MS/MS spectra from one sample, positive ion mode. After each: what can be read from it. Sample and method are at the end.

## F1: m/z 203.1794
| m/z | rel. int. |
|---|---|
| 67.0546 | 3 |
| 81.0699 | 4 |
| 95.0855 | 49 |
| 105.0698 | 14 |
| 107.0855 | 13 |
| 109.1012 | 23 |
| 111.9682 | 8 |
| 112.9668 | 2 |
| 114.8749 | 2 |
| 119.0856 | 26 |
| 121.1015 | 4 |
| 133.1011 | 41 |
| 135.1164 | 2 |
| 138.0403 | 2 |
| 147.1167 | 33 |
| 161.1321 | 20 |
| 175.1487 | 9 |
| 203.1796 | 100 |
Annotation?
Composition C15H23+; not identified further. RT = 7.9 min.
Assigned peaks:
67.0546 = C5H7+
81.0699 = C6H9+
95.0855 = C7H11+
105.0698 = C8H9+ (loss of C7H14)
107.0855 = C8H11+ (loss of C7H12)
109.1012 = C8H13+ (loss of C7H10)
119.0856 = C9H11+ (loss of C6H12)
121.1015 = C9H13+ (loss of C6H10)
133.1011 = C10H13+ (loss of C5H10)
135.1164 = C10H15+ (loss of C5H8)
147.1167 = C11H15+ (loss of C4H8)
161.1321 = C12H17+ (loss of C3H6)
175.1487 = C13H19+ (loss of C2H4)
203.1796 = C15H23+ (precursor)

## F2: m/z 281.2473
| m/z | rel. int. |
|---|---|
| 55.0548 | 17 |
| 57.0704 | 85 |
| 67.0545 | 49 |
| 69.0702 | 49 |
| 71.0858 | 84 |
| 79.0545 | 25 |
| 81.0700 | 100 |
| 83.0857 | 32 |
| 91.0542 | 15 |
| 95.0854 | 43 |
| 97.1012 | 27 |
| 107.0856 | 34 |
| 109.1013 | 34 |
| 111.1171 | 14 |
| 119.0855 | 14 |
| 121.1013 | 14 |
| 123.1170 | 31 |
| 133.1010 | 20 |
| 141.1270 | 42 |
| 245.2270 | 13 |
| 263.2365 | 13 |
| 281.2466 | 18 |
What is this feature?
Composition C18H33O2+; not identified further. RT = 8.1 min.
Assigned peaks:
55.0548 = C4H7+
57.0704 = C4H9+
67.0545 = C5H7+
69.0702 = C5H9+
71.0858 = C5H11+
79.0545 = C6H7+
81.0700 = C6H9+
83.0857 = C6H11+
91.0542 = C7H7+
95.0854 = C7H11+
97.1012 = C7H13+
107.0856 = C8H11+
109.1013 = C8H13+
111.1171 = C8H15+
119.0855 = C9H11+
121.1013 = C9H13+
123.1170 = C9H15+
133.1010 = C10H13+
141.1270 = C9H17O+
245.2270 = C18H29+ (loss of 2 H2O)
263.2365 = C18H31O+ (loss of H2O)
281.2466 = C18H33O2+ (precursor)

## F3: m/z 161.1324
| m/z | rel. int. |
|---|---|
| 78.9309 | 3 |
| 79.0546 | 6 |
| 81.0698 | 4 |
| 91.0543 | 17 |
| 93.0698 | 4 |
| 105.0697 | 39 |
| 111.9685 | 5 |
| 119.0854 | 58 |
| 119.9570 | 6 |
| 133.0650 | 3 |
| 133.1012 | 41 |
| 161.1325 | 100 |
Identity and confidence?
Composition C12H17+; not identified further. RT = 7.9 min.
Assigned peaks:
79.0546 = C6H7+ (loss of C6H10)
81.0698 = C6H9+ (loss of C6H8)
91.0543 = C7H7+ (loss of C5H10)
93.0698 = C7H9+ (loss of C5H8)
105.0697 = C8H9+ (loss of C4H8)
119.0854 = C9H11+ (loss of C3H6)
133.1012 = C10H13+ (loss of C2H4)
161.1325 = C12H17+ (precursor)

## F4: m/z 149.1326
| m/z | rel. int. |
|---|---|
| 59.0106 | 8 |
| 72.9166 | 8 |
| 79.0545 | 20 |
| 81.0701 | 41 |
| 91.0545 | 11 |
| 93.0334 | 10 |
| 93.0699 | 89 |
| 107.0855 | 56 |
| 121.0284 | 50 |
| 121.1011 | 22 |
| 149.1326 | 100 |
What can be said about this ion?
Composition C11H17+; not identified further. RT = 7.5 min.
Assigned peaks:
79.0545 = C6H7+ (loss of C5H10)
81.0701 = C6H9+ (loss of C5H8)
91.0545 = C7H7+ (loss of C4H10)
93.0699 = C7H9+ (loss of C4H8)
107.0855 = C8H11+ (loss of C3H6)
121.1011 = C9H13+ (loss of C2H4)
149.1326 = C11H17+ (precursor)

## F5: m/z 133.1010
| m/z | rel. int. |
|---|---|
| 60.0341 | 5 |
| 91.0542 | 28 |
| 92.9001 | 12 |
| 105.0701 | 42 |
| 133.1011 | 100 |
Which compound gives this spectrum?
Composition C10H13+; not identified further. RT = 7.5 min.
Assigned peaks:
91.0542 = C7H7+ (loss of C3H6)
105.0701 = C8H9+ (loss of C2H4)
133.1011 = C10H13+ (precursor)

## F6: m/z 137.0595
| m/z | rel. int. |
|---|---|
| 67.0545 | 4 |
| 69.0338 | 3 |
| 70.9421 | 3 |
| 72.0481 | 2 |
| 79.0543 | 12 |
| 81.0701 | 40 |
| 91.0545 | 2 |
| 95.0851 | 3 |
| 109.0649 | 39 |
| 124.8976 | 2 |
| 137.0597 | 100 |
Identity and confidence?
Composition C8H9O2+; not identified further. RT = 8.2 min.
Assigned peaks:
67.0545 = C5H7+ (loss of C3H2O2)
69.0338 = C4H5O+ (loss of C4H4O)
79.0543 = C6H7+ (loss of C2H2O2)
81.0701 = C6H9+ (loss of C2O2)
91.0545 = C7H7+ (loss of CH2O2)
109.0649 = C7H9O+ (loss of CO)
137.0597 = C8H9O2+ (precursor)

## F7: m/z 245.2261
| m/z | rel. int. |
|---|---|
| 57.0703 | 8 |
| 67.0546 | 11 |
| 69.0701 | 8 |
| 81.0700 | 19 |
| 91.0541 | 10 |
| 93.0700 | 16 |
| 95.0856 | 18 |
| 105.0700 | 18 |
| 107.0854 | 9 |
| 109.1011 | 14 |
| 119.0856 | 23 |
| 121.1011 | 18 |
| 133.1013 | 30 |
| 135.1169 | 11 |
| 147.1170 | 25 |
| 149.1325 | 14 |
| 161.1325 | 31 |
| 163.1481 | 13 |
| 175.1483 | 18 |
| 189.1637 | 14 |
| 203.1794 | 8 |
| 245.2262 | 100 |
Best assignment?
Composition C18H29+; not identified further. May be an in-source fragment. RT = 7.9 min.
Assigned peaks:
57.0703 = C4H9+
67.0546 = C5H7+
69.0701 = C5H9+
81.0700 = C6H9+
91.0541 = C7H7+
93.0700 = C7H9+
95.0856 = C7H11+
105.0700 = C8H9+
107.0854 = C8H11+
109.1011 = C8H13+
119.0856 = C9H11+
121.1011 = C9H13+
133.1013 = C10H13+
135.1169 = C10H15+
147.1170 = C11H15+ (loss of C7H14)
149.1325 = C11H17+ (loss of C7H12)
161.1325 = C12H17+ (loss of C6H12)
163.1481 = C12H19+ (loss of C6H10)
175.1483 = C13H19+ (loss of C5H10)
189.1637 = C14H21+ (loss of C4H8)
203.1794 = C15H23+ (loss of C3H6)
245.2262 = C18H29+ (precursor)

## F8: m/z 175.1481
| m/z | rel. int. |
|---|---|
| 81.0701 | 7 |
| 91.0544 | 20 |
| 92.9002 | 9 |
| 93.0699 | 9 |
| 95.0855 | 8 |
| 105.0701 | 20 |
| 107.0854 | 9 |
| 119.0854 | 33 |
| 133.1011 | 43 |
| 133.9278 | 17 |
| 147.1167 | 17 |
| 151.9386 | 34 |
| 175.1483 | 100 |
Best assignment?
Composition C13H19+; not identified further. RT = 7.4 min.
Assigned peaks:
81.0701 = C6H9+ (loss of C7H10)
91.0544 = C7H7+ (loss of C6H12)
93.0699 = C7H9+ (loss of C6H10)
95.0855 = C7H11+ (loss of C6H8)
105.0701 = C8H9+ (loss of C5H10)
107.0854 = C8H11+ (loss of C5H8)
119.0854 = C9H11+ (loss of C4H8)
133.1011 = C10H13+ (loss of C3H6)
147.1167 = C11H15+ (loss of C2H4)
175.1483 = C13H19+ (precursor)

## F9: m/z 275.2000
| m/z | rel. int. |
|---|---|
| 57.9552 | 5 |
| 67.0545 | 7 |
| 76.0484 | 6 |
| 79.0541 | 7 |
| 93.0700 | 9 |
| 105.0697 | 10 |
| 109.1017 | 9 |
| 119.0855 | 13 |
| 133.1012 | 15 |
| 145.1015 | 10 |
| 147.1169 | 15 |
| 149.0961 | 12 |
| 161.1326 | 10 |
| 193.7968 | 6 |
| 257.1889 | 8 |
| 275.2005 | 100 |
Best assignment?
Composition C18H27O2+; not identified further. RT = 7.2 min.
Assigned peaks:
67.0545 = C5H7+
79.0541 = C6H7+
93.0700 = C7H9+
105.0697 = C8H9+
109.1017 = C8H13+
119.0855 = C9H11+
133.1012 = C10H13+
145.1015 = C11H13+
147.1169 = C11H15+
149.0961 = C10H13O+
161.1326 = C12H17+
257.1889 = C18H25O+ (loss of H2O)
275.2005 = C18H27O2+ (precursor)

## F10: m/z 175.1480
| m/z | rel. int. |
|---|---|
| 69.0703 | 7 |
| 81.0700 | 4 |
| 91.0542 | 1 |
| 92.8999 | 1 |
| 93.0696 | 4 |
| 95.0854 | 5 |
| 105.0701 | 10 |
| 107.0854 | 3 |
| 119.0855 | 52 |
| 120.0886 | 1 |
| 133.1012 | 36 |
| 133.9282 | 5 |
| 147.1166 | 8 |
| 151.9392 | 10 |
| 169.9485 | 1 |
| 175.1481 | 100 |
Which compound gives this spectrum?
Composition C13H19+; not identified further. RT = 8.0 min.
Assigned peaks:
69.0703 = C5H9+
81.0700 = C6H9+ (loss of C7H10)
93.0696 = C7H9+ (loss of C6H10)
95.0854 = C7H11+ (loss of C6H8)
105.0701 = C8H9+ (loss of C5H10)
107.0854 = C8H11+ (loss of C5H8)
119.0855 = C9H11+ (loss of C4H8)
133.1012 = C10H13+ (loss of C3H6)
147.1166 = C11H15+ (loss of C2H4)
175.1481 = C13H19+ (precursor)

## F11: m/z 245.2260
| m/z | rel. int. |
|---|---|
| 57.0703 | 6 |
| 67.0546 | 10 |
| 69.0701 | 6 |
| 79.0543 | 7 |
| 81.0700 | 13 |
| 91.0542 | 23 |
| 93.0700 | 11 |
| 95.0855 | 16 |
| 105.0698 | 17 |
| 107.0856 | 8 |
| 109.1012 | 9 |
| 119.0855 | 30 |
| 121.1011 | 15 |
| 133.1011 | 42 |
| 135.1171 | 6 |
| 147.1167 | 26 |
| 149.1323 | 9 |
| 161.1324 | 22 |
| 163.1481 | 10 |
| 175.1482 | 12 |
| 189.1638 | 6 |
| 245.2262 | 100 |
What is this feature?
Composition C18H29+; not identified further. RT = 7.2 min.
Assigned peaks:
57.0703 = C4H9+
67.0546 = C5H7+
69.0701 = C5H9+
79.0543 = C6H7+
81.0700 = C6H9+
91.0542 = C7H7+
93.0700 = C7H9+
95.0855 = C7H11+
105.0698 = C8H9+
107.0856 = C8H11+
109.1012 = C8H13+
119.0855 = C9H11+
121.1011 = C9H13+
133.1011 = C10H13+
135.1171 = C10H15+
147.1167 = C11H15+ (loss of C7H14)
149.1323 = C11H17+ (loss of C7H12)
161.1324 = C12H17+ (loss of C6H12)
163.1481 = C12H19+ (loss of C6H10)
175.1482 = C13H19+ (loss of C5H10)
189.1638 = C14H21+ (loss of C4H8)
245.2262 = C18H29+ (precursor)

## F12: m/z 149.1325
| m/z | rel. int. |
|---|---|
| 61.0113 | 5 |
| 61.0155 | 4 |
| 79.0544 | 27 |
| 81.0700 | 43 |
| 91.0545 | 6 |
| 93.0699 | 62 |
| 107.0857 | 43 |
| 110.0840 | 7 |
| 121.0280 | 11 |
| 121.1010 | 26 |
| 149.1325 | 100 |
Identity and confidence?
Composition C11H17+; not identified further. RT = 8.0 min.
Assigned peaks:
79.0544 = C6H7+ (loss of C5H10)
81.0700 = C6H9+ (loss of C5H8)
91.0545 = C7H7+ (loss of C4H10)
93.0699 = C7H9+ (loss of C4H8)
107.0857 = C8H11+ (loss of C3H6)
121.1010 = C9H13+ (loss of C2H4)
149.1325 = C11H17+ (precursor)

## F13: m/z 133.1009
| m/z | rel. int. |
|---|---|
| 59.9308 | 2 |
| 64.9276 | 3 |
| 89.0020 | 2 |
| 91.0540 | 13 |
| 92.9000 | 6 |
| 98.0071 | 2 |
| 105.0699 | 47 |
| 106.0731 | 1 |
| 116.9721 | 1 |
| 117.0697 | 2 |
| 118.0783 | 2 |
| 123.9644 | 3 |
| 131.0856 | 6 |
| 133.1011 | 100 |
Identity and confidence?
Composition C10H13+; not identified further. RT = 8.0 min.
Assigned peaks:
91.0540 = C7H7+ (loss of C3H6)
105.0699 = C8H9+ (loss of C2H4)
133.1011 = C10H13+ (precursor)

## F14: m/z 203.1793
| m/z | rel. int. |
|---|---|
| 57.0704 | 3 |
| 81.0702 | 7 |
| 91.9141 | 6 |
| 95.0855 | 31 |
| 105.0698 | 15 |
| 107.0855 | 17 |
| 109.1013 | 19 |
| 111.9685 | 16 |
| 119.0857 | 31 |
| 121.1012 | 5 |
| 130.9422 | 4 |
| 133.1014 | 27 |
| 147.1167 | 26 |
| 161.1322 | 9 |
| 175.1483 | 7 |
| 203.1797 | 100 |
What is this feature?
Composition C15H23+; not identified further. RT = 7.1 min.
Assigned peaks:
57.0704 = C4H9+
81.0702 = C6H9+
95.0855 = C7H11+
105.0698 = C8H9+ (loss of C7H14)
107.0855 = C8H11+ (loss of C7H12)
109.1013 = C8H13+ (loss of C7H10)
119.0857 = C9H11+ (loss of C6H12)
121.1012 = C9H13+ (loss of C6H10)
133.1014 = C10H13+ (loss of C5H10)
147.1167 = C11H15+ (loss of C4H8)
161.1322 = C12H17+ (loss of C3H6)
175.1483 = C13H19+ (loss of C2H4)
203.1797 = C15H23+ (precursor)

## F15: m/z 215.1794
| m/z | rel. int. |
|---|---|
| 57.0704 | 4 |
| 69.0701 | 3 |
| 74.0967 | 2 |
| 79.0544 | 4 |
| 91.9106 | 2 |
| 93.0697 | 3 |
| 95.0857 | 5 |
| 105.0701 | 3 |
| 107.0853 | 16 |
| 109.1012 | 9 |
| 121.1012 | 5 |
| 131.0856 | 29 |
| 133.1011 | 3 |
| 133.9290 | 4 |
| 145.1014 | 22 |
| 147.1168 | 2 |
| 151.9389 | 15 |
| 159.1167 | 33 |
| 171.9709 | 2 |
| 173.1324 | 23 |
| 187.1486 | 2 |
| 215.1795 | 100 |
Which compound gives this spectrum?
Composition C16H23+; not identified further. RT = 8.0 min.
Assigned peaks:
57.0704 = C4H9+
69.0701 = C5H9+
79.0544 = C6H7+
93.0697 = C7H9+
95.0857 = C7H11+
105.0701 = C8H9+
107.0853 = C8H11+
109.1012 = C8H13+
121.1012 = C9H13+ (loss of C7H10)
131.0856 = C10H11+ (loss of C6H12)
133.1011 = C10H13+ (loss of C6H10)
145.1014 = C11H13+ (loss of C5H10)
147.1168 = C11H15+ (loss of C5H8)
159.1167 = C12H15+ (loss of C4H8)
173.1324 = C13H17+ (loss of C3H6)
187.1486 = C14H19+ (loss of C2H4)
215.1795 = C16H23+ (precursor)

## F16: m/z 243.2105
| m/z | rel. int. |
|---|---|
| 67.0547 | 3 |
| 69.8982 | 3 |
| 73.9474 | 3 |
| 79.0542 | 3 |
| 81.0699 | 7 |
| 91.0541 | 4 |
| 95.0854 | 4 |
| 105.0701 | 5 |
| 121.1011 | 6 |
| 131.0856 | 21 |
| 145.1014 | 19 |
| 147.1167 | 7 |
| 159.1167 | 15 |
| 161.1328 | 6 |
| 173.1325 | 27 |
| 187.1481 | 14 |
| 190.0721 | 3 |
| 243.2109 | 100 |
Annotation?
Composition C18H27+; not identified further. RT = 7.3 min.
Ranked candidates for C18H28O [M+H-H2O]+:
CCC=CCC=CCC=CC=CC(O)CC=CCC (in silico), p=4%
CCC=CCC=CC=CC(O)CC=CCC=CCC (in silico), p=3%
CCC=CCC=CCC=CCC=CC=CC(O)CC (in silico), p=3%
other, p=90%
Assigned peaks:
67.0547 = C5H7+
79.0542 = C6H7+
81.0699 = C6H9+
91.0541 = C7H7+
95.0854 = C7H11+
105.0701 = C8H9+
121.1011 = C9H13+
131.0856 = C10H11+
145.1014 = C11H13+ (loss of C7H14)
147.1167 = C11H15+ (loss of C7H12)
159.1167 = C12H15+ (loss of C6H12)
161.1328 = C12H17+ (loss of C6H10)
173.1325 = C13H17+ (loss of C5H10)
187.1481 = C14H19+ (loss of C4H8)
243.2109 = C18H27+ (precursor)

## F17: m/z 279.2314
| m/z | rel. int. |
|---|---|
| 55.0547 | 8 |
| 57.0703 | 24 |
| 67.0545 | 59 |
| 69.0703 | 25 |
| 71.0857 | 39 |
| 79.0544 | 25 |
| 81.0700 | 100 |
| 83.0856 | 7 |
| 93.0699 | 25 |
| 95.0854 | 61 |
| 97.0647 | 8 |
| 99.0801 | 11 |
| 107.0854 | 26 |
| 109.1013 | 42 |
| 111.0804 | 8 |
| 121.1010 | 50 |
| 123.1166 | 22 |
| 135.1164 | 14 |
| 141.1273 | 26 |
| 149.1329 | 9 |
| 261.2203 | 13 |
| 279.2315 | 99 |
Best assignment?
Composition C18H31O2+; not identified further. RT = 7.9 min.
Assigned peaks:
55.0547 = C4H7+
57.0703 = C4H9+
67.0545 = C5H7+
69.0703 = C5H9+
71.0857 = C5H11+
79.0544 = C6H7+
81.0700 = C6H9+
83.0856 = C6H11+
93.0699 = C7H9+
95.0854 = C7H11+
97.0647 = C6H9O+
99.0801 = C6H11O+
107.0854 = C8H11+
109.1013 = C8H13+
111.0804 = C7H11O+
121.1010 = C9H13+
123.1166 = C9H15+
135.1164 = C10H15+
141.1273 = C9H17O+
149.1329 = C11H17+
261.2203 = C18H29O+ (loss of H2O)
279.2315 = C18H31O2+ (precursor)

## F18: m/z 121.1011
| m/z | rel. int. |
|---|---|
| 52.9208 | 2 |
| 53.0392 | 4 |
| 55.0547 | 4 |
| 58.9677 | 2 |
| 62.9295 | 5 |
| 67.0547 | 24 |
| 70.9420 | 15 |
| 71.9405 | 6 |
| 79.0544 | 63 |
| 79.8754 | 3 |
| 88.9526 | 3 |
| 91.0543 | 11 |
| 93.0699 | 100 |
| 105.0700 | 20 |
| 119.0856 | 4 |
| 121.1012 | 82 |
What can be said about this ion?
Composition C9H13+; not identified further. RT = 8.0 min.
Assigned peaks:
53.0392 = C4H5+ (loss of C5H8)
67.0547 = C5H7+ (loss of C4H6)
79.0544 = C6H7+ (loss of C3H6)
91.0543 = C7H7+ (loss of C2H6)
93.0699 = C7H9+ (loss of C2H4)
105.0700 = C8H9+ (loss of CH4)
121.1012 = C9H13+ (precursor)

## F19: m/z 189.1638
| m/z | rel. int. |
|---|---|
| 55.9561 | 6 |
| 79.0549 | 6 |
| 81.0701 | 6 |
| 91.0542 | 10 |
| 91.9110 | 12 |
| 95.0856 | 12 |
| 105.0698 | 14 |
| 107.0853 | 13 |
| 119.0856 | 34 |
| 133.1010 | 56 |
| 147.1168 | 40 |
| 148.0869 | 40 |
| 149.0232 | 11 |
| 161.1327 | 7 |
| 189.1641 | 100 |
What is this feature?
Composition C14H21+; not identified further. RT = 7.4 min.
Ranked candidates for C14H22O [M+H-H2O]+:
C=C(C)C1CCC2(C)CCC(O)C=C2C1, p=9%
CC1=CC2(C=CC(C)O2)C(C(C)C)CC1, p=3%
7,7-dimethyl-6-methylidenetricyclo[6.2.1.01,5]undecan-3-ol, C=C1C2CC(O)CC23CCC(C3)C1(C)C, p=3%
other, p=85%
Assigned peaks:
79.0549 = C6H7+
81.0701 = C6H9+
91.0542 = C7H7+ (loss of C7H14)
95.0856 = C7H11+ (loss of C7H10)
105.0698 = C8H9+ (loss of C6H12)
107.0853 = C8H11+ (loss of C6H10)
119.0856 = C9H11+ (loss of C5H10)
133.1010 = C10H13+ (loss of C4H8)
147.1168 = C11H15+ (loss of C3H6)
161.1327 = C12H17+ (loss of C2H4)
189.1641 = C14H21+ (precursor)

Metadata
Species: Mus musculus
MS platform: Q Exactive
Strain: C57BL/6N
Setting: normal light:dark cycle
Time: day 62
Method: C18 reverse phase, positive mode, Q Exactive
Latitude and longitude as deposited: 40.10 N, 107.25 W
Material: feces
Treatment: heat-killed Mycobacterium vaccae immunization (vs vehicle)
Social defeat: SD
Data set: ONR Primary - Stool
Tags: GNPS, stool, sleep, metabolomics
Repository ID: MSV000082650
